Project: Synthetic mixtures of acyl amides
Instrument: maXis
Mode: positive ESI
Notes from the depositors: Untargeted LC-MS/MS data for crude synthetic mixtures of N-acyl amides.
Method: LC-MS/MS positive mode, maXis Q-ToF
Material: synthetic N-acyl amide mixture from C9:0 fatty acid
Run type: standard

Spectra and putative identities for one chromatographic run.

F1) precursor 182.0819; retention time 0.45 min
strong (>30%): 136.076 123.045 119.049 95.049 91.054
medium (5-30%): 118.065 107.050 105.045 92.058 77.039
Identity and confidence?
Tyrosine, C9H11NO3, [M+H]+, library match (level 2). SMILES NC(Cc1ccc(O)cc1)C(=O)O.
Peaks:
m/z 77.039 C6H5+ phenyl
m/z 91.054 C7H7+ benzyl/tropylium
m/z 95.049 C6H7O+ (loss of C3H5NO2)
m/z 107.050 C7H7O+ hydroxybenzyl
m/z 118.065 C8H8N+ (loss of CH2O2 + H2O)
m/z 119.049 C8H7O+ (loss of CH5NO2)
m/z 123.045 C7H7O2+ (loss of C2H5NO)
m/z 136.076 C8H10NO+ tyrosine immonium

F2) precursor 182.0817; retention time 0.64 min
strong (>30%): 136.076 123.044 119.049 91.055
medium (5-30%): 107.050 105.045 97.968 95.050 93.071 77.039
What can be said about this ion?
C9H11NO3, seen as [M+H]+. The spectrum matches Tyrosine, NC(Cc1ccc(O)cc1)C(=O)O (MSI level 2). (Organic acids and derivatives / Carboxylic acids and derivatives).
Peaks:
m/z 77.039 C6H5+ phenyl
m/z 91.055 C7H7+ benzyl/tropylium
m/z 95.050 C6H7O+ (loss of C3H5NO2)
m/z 107.050 C7H7O+ hydroxybenzyl
m/z 119.049 C8H7O+ (loss of CH5NO2)
m/z 123.044 C7H7O2+ (loss of C2H5NO)
m/z 136.076 C8H10NO+ tyrosine immonium

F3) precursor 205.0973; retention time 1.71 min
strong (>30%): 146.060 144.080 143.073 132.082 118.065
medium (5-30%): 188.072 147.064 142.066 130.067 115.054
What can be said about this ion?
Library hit: Tryptophan; C11H12N2O2; [M+H]+; NC(Cc1c[nH]c2ccccc12)C(=O)O.
Peaks:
m/z 115.054 C9H7+ (loss of C2H6N2O2)
m/z 118.065 C8H8N+ (loss of C3H5NO2)
m/z 132.082 C9H10N+ (loss of C2H3NO2)
m/z 142.066 C10H8N+ (loss of CH5NO2)
m/z 143.073 C10H9N+•
m/z 146.060 C9H8NO+ (loss of C2H5NO)
m/z 188.072 C11H10NO2+ (loss of NH3)

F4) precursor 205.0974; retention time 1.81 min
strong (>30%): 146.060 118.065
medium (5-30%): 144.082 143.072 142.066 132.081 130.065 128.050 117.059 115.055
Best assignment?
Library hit: Tryptophan; C11H12N2O2; [M+H]+; NC(Cc1c[nH]c2ccccc12)C(=O)O.
Peaks:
m/z 115.055 C9H7+ (loss of C2H6N2O2)
m/z 118.065 C8H8N+ (loss of C3H5NO2)
m/z 130.065 C9H8N+ indolylmethyl (quinolinium)
m/z 132.081 C9H10N+ (loss of C2H3NO2)
m/z 142.066 C10H8N+ (loss of CH5NO2)
m/z 143.072 C10H9N+•
m/z 144.082 C10H10N+ (loss of CH3NO2)
m/z 146.060 C9H8NO+ (loss of C2H5NO)

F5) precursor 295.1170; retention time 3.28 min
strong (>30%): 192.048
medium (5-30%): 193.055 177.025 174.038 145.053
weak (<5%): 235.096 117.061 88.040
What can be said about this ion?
No confident match or formula.

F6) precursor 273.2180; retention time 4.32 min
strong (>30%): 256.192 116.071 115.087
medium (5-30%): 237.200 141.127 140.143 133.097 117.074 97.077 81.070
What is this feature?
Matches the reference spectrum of Ornithine-C9:0. Formula C14H28N2O3, ion [M+H]+, structure CCCCCCCCC(=O)NC(CCCN)C(=O)O.
Peaks:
m/z 81.070 C6H9+ (loss of C8H20N2O3)
m/z 97.077 C5H9N2+ (loss of C9H20O3)
m/z 115.087 C5H11N2O+ (loss of C9H18O2)
m/z 116.071 C5H10NO2+ (loss of C9H19NO)
m/z 133.097 C5H13N2O2+ (loss of C9H16O)
m/z 141.127 C9H17O+ (loss of C5H12N2O2)
m/z 256.192 C14H26NO3+ (loss of NH3)

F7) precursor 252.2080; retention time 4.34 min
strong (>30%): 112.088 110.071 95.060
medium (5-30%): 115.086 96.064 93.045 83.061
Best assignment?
C14H26N3O+; most likely C14H25N3O as [M+H]+. No structure assigned. Estimated probability 0.95.
Peaks:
m/z 83.061 C4H7N2+ (loss of C10H19NO)
m/z 93.045 C5H5N2+ (loss of C9H21NO)
m/z 95.060 C5H7N2+ (loss of C9H19NO)
m/z 110.071 C5H8N3+ (loss of C9H18O)
m/z 112.088 C5H10N3+ (loss of C9H16O)
m/z 115.086 C5H11N2O+ (loss of C9H15N)

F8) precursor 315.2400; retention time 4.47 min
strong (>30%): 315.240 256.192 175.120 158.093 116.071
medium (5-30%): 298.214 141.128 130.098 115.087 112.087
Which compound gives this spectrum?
C15H31N4O3+; most likely C15H30N4O3 as [M+H]+. No structure assigned. Class: Carboxylic acids and derivatives. Estimated probability 0.99.
Peaks:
m/z 112.087 C5H10N3+
m/z 115.087 C5H11N2O+
m/z 116.071 C5H10NO2+ (loss of C10H21N3O)
m/z 130.098 C5H12N3O+ (loss of C10H19NO2)
m/z 141.128 C9H17O+ (loss of C6H14N4O2)
m/z 158.093 C6H12N3O2+ (loss of C9H19NO)
m/z 175.120 C6H15N4O2+ (loss of C9H16O)
m/z 256.192 C14H26NO3+ (loss of CH5N3)
m/z 298.214 C15H28N3O3+ (loss of NH3)
m/z 315.240 precursor

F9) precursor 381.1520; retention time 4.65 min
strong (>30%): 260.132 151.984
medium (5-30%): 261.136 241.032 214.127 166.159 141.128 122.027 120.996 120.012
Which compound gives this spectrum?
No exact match. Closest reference: a known compound, CCCCCC(C)NC(CSSCC(N)C(=O)O)C(=O)O ([M+H]+ 339.1407), shifted by +42.0106 (+C2H2O). (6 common, 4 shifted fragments) Formula C15H28N2O5S2, [M+H]+. The formula is firmer than the structure.
Peaks:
m/z 120.012 C3H6NO2S+
m/z 122.027 C3H8NO2S+
m/z 151.984 C3H6NO2S2+
m/z 214.127 C11H20NOS+ (loss of C4H9NO4S)
m/z 241.032 C6H13N2O4S2+ (loss of C9H16O)
m/z 260.132 C12H22NO3S+ (loss of C3H7NO2S)

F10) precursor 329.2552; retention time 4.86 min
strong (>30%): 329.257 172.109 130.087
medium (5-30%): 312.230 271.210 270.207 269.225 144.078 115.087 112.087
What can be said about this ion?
C16H33N4O3+; most likely C16H32N4O3 as [M+H]+. No structure assigned. Class: Carboxylic acids and derivatives. Estimated probability 0.92.
Peaks:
m/z 112.087 C5H10N3+
m/z 115.087 C5H11N2O+
m/z 130.087 C6H12NO2+ (loss of C10H21N3O)
m/z 172.109 C7H14N3O2+ (loss of C9H19NO)
m/z 270.207 C15H28NO3+ (loss of CH5N3)
m/z 329.257 precursor
Ranked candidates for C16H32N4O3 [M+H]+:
CCCCCCCCC(=O)NC(CCCN=C(N)N)C(=O)OC (in silico): 0.14
something else: 0.86

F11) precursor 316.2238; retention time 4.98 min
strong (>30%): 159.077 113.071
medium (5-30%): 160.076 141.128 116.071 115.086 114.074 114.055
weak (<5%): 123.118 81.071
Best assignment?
C15H30N3O4+; most likely C15H29N3O4 as [M+H]+. No structure assigned. Class: Carboxylic acids and derivatives. Estimated probability 0.89.
Peaks:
m/z 81.071 C6H9+
m/z 113.071 C5H9N2O+
m/z 114.055 C5H8NO2+
m/z 116.071 C5H10NO2+
m/z 123.118 C9H15+ (loss of C6H15N3O4)
m/z 141.128 C9H17O+ (loss of C6H13N3O3)
m/z 159.077 C6H11N2O3+ (loss of C9H19NO)
m/z 160.076 C10H10NO+ (loss of C5H20N2O3)
Ranked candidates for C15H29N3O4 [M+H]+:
Citrulline-C9:0, CCCCCCCCC(=O)NC(CCCNC(N)=O)C(=O)O (in silico): 0.07
CC(C)CCCCCC(=O)NC(CCCNC(N)=O)C(=O)O (in silico): 0.04
something else: 0.89

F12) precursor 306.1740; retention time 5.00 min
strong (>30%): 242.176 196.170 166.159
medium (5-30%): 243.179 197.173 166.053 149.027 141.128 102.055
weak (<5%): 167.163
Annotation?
C14H28NO4S+; most likely C14H27NO4S as [M+H]+. No structure assigned. Estimated probability 0.97.
Peaks:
m/z 102.055 C4H8NO2+
m/z 141.128 C9H17O+ (loss of C5H11NO3S)
m/z 149.027 C5H9O3S+ (loss of C9H19NO)
m/z 166.053 C5H12NO3S+ (loss of C9H16O)
m/z 166.159 C11H20N+ (loss of C3H8O4S)
m/z 196.170 C12H22NO+ (loss of C2H6O3S)
m/z 242.176 C13H24NO3+ (loss of CH4OS)
Ranked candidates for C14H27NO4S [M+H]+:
CCCCCCCCC(=O)NC(CCS(C)=O)C(=O)O (in silico): 0.17
something else: 0.83

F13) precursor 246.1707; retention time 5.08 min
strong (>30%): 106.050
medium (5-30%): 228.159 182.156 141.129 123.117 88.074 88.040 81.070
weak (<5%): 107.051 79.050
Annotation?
The ion is C12H24NO4+. Class: Carboxylic acids and derivatives. Estimated probability 1.00.
Peaks:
m/z 81.070 C6H9+ (loss of C6H15NO4)
m/z 88.040 C3H6NO2+ (loss of C9H18O2)
m/z 106.050 C3H8NO3+ (loss of C9H16O)
m/z 123.117 C9H15+ (loss of C3H9NO4)
m/z 141.129 C9H17O+ (loss of C3H7NO3)
m/z 228.159 C12H22NO3+ (loss of H2O)

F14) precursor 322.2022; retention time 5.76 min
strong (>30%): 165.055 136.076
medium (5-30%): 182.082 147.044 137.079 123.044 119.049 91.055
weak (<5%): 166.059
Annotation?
Putatively Tyr-C9:0 (C18H27NO4, [M+H]+): CCCCCCCCC(=O)NC(Cc1ccc(O)cc1)C(=O)O.
Peaks:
m/z 91.055 C7H7+ benzyl/tropylium
m/z 119.049 C8H7O+
m/z 123.044 C7H7O2+ (loss of C11H21NO2)
m/z 136.076 C8H10NO+ tyrosine immonium
m/z 147.044 C9H7O2+ (loss of C9H21NO2)
m/z 165.055 C9H9O3+ (loss of C9H19NO)
m/z 182.082 C9H12NO3+ (loss of C9H16O)

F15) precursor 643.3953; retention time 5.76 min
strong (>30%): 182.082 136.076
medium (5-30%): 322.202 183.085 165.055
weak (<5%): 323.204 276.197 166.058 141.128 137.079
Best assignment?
The ion is C36H55N2O8+. Class: Carboxylic acids and derivatives. Estimated probability 0.92.
Peaks:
m/z 136.076 C8H10NO+
m/z 165.055 C9H9O3+
m/z 182.082 C9H12NO3+
m/z 322.202 C18H28NO4+
Ranked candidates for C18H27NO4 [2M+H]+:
Tyr-C9:0, CCCCCCCCC(=O)NC(Cc1ccc(O)cc1)C(=O)O: 0.30
N-(7-methyl)octanoyl tyrosine, CC(C)CCCCCC(=O)NC(Cc1ccc(O)cc1)C(=O)O: 0.05
something else: 0.65

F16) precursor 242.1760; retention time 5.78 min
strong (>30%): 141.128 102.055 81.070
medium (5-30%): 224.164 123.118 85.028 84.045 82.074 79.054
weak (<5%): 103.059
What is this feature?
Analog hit: Ala-C9:0 | CCCCCCCCC(=O)NC(C)C(=O)O | [M+H]+ | delta +12.0000 | +C. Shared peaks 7, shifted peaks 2. Likely C13H23NO3, observed as [M+H]+. The link is tentative.
Peaks:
m/z 79.054 C6H7+ (loss of C7H17NO3)
m/z 81.070 C6H9+ (loss of C7H15NO3)
m/z 102.055 C4H8NO2+ (loss of C9H16O)
m/z 123.118 C9H15+ (loss of C4H9NO3)
m/z 141.128 C9H17O+ (loss of C4H7NO2)

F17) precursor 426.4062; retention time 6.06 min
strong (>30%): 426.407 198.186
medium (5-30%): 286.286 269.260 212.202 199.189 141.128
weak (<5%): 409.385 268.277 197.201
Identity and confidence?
C25H52N3O2+; most likely C25H51N3O2 as [M+H]+. No structure assigned. Class: Fatty Acyls. Estimated probability 0.93.
Peaks:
m/z 141.128 C9H17O+
m/z 197.201 C12H25N2+
m/z 198.186 C12H24NO+
m/z 212.202 C13H26NO+
m/z 269.260 C16H33N2O+ (loss of C9H19NO)
m/z 286.286 C16H36N3O+ (loss of C9H16O)
m/z 426.407 precursor
Ranked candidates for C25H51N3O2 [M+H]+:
CCCCCCCCC(=O)NCCCCNCCCNC(=O)CCCCCCCC (in silico): 0.14
something else: 0.86

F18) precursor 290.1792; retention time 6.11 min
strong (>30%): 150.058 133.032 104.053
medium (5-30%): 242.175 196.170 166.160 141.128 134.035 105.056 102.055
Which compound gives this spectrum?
C14H28NO3S+; most likely C14H27NO3S as [M+H]+. No structure assigned. Class: Carboxylic acids and derivatives. Estimated probability 0.99.
Peaks:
m/z 102.055 C4H8NO2+ (loss of C10H20OS)
m/z 104.053 C4H10NS+ (loss of C10H18O3)
m/z 133.032 C5H9O2S+ (loss of C9H19NO)
m/z 141.128 C9H17O+ (loss of C5H11NO2S)
m/z 150.058 C5H12NO2S+ (loss of C9H16O)
m/z 166.160 C11H20N+ (loss of C3H8O3S)
m/z 196.170 C12H22NO+ (loss of C2H6O2S)
m/z 242.175 C13H24NO3+ (loss of CH4S)
Ranked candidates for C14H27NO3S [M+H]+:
Met-C9:0, CCCCCCCCC(=O)NC(CCSC)C(=O)O (in silico): 0.11
something else: 0.89

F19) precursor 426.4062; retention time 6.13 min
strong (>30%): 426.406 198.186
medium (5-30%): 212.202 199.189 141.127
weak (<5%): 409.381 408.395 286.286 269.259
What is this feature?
C25H52N3O2+; most likely C25H51N3O2 as [M+H]+. No structure assigned. Estimated probability 0.93.
Peaks:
m/z 141.127 C9H17O+
m/z 198.186 C12H24NO+
m/z 212.202 C13H26NO+
m/z 269.259 C16H33N2O+ (loss of C9H19NO)
m/z 426.406 precursor
Ranked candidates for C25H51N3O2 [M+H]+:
CCCCCCCCC(=O)NCCCCNCCCNC(=O)CCCCCCCC (in silico): 0.14
something else: 0.86

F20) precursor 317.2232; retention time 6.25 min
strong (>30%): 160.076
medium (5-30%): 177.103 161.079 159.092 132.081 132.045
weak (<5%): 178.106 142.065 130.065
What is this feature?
C19H29N2O2+; most likely C19H28N2O2 as [M+H]+. No structure assigned. Estimated probability 1.00.
Peaks:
m/z 132.045 C8H6NO+ (loss of C11H23NO)
m/z 132.081 C9H10N+ (loss of C10H19NO2)
m/z 159.092 C10H11N2+ (loss of C9H18O2)
m/z 160.076 C10H10NO+ (loss of C9H19NO)
m/z 177.103 C10H13N2O+ (loss of C9H16O)
Ranked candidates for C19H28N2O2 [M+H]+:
CC(C)CCCCCC(=O)NCCc1c[nH]c2ccc(O)cc12 (in silico): 0.11
C9:0 Serotonin, CCCCCCCCC(=O)NCCc1c[nH]c2ccc(O)cc12 (in silico): 0.05
something else: 0.84

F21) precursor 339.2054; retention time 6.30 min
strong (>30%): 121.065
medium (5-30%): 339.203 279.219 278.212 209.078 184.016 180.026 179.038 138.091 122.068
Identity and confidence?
C19H28N2NaO2+; most likely C19H28N2O2 as [M+Na]+. No structure assigned. Class: Indoles and derivatives. Another ion of the same compound would help confirm this. Estimated probability 0.93.
Peaks:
m/z 121.065 C8H9O+
m/z 138.091 C8H12NO+
m/z 339.203 precursor

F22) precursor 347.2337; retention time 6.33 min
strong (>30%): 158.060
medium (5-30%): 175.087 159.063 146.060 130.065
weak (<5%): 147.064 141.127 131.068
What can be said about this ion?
Best ion formula, uncertain: C20H31N2O3+. Estimated probability 0.70.
Peaks:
m/z 130.065 C9H8N+
m/z 146.060 C9H8NO+
m/z 158.060 C10H8NO+ (loss of C10H23NO2)
m/z 175.087 C10H11N2O+ (loss of C10H20O2)

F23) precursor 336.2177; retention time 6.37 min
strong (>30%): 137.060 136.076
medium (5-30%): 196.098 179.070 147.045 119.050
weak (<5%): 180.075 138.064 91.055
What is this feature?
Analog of Tyr-C9:0 (CCCCCCCCC(=O)NC(Cc1ccc(O)cc1)C(=O)O); mass difference +14.0157, +CH2. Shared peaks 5, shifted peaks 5. Ion C19H30NO4+, neutral C19H29NO4. Most simply one more CH2 (methylated form or homolog), position undetermined.
Peaks:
m/z 91.055 C7H7+
m/z 119.050 C8H7O+
m/z 136.076 C8H10NO+
m/z 137.060 C8H9O2+ (loss of C11H21NO2)
m/z 147.045 C9H7O2+ (loss of C10H23NO2)
m/z 179.070 C10H11O3+ (loss of C9H19NO)
m/z 196.098 C10H14NO3+ (loss of C9H16O)

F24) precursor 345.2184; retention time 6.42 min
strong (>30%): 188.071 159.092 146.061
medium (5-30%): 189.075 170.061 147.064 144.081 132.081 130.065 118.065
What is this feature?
The ion is C20H29N2O3+. Class: Carboxylic acids and derivatives. Estimated probability 0.99.
Peaks:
m/z 118.065 C8H8N+
m/z 130.065 C9H8N+
m/z 132.081 C9H10N+
m/z 144.081 C10H10N+
m/z 146.061 C9H8NO+ (loss of C11H21NO2)
m/z 159.092 C10H11N2+ (loss of C10H18O3)
m/z 170.061 C11H8NO+ (loss of C9H21NO2)
m/z 188.071 C11H10NO2+ (loss of C9H19NO)

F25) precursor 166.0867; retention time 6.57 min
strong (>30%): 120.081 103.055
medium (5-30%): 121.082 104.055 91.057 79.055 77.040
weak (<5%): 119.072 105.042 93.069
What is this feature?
Neutral formula C9H11NO2 ([M+H]+); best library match Phenylalanine, SMILES NC(Cc1ccccc1)C(=O)O. Compound class: Carboxylic acids and derivatives.
Peaks:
m/z 79.055 C6H7+ (loss of C3H5NO2)
m/z 93.069 C7H9+ (loss of C2H3NO2)
m/z 103.055 C8H7+ (loss of CH5NO2)
m/z 120.081 C8H10N+ phenylalanine immonium

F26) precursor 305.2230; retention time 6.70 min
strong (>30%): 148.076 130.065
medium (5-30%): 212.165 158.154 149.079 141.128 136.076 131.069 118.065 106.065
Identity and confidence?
C18H29N2O2+; most likely C18H28N2O2 as [M+H]+. No structure assigned. Estimated probability 0.96.
Peaks:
m/z 106.065 C7H8N+ (loss of C11H21NO2)
m/z 118.065 C8H8N+ (loss of C10H21NO2)
m/z 130.065 C9H8N+ (loss of C9H21NO2)
m/z 136.076 C8H10NO+ (loss of C10H19NO)
m/z 141.128 C9H17O+ (loss of C9H12N2O)
m/z 148.076 C9H10NO+ (loss of C9H19NO)
m/z 158.154 C9H20NO+ (loss of C9H9NO)
m/z 212.165 C12H22NO2+ (loss of C6H7N)
Ranked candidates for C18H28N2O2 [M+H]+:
CCCCCCCCC(=O)NCCC(=O)c1ccccc1N (in silico): 0.21
something else: 0.79

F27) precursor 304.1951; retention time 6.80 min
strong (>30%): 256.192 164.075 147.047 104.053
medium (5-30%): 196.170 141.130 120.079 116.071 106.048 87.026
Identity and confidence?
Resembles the [M+H]+ spectrum of Met-C9:0 (CCCCCCCCC(=O)NC(CCSC)C(=O)O, m/z 290.1784); the precursor differs by +CH2. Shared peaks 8, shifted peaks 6. Formula C15H29NO3S, [M+H]+. Likely change: one more CH2 (methylated form or homolog). Treat the relationship as a lead only.
Peaks:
m/z 87.026 C4H7S+
m/z 104.053 C4H10NS+
m/z 116.071 C5H10NO2+ (loss of C10H20OS)
m/z 147.047 C6H11O2S+ (loss of C9H19NO)
m/z 164.075 C6H14NO2S+ (loss of C9H16O)
m/z 196.170 C12H22NO+ (loss of C3H8O2S)
m/z 256.192 C14H26NO3+ (loss of CH4S)

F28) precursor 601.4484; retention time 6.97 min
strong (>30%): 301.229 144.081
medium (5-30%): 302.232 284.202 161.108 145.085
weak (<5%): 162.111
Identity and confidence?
Putatively tryptamine-C9:0 (C19H28N2O, [2M+H]+): CCCCCCCCC(=O)NCCc1c[nH]c2ccccc12.
Peaks:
m/z 144.081 C10H10N+
m/z 161.108 C10H13N2+
m/z 284.202 C19H26NO+
m/z 301.229 C19H29N2O+

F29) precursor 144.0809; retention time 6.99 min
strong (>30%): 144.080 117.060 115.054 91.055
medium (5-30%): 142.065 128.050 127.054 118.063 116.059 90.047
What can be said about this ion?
The ion is C10H10N+. Estimated probability 1.00.
Peaks:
m/z 90.047 C7H6+•
m/z 91.055 C7H7+ (loss of C3H3N)
m/z 115.054 C9H7+ (loss of CH3N)
m/z 127.054 C10H7+ (loss of NH3)
m/z 128.050 C9H6N+ (loss of CH4)
m/z 144.080 precursor

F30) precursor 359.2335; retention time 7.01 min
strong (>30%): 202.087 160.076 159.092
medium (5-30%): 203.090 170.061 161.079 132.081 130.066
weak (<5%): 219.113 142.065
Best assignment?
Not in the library, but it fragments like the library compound (CCCCCCCCC(=O)NC(Cc1c[nH]c2ccccc12)C(=O)O) offset by +14.0157 = +CH2. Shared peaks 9, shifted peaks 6. Ion C21H31N2O3+, neutral C21H30N2O3. Reads as one more CH2 (methylated form or homolog).
Peaks:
m/z 130.066 C9H8N+
m/z 132.081 C9H10N+
m/z 142.065 C10H8N+
m/z 159.092 C10H11N2+
m/z 160.076 C10H10NO+ (loss of C11H21NO2)
m/z 170.061 C11H8NO+ (loss of C10H23NO2)
m/z 202.087 C12H12NO2+ (loss of C9H19NO)
m/z 219.113 C12H15N2O2+ (loss of C9H16O)
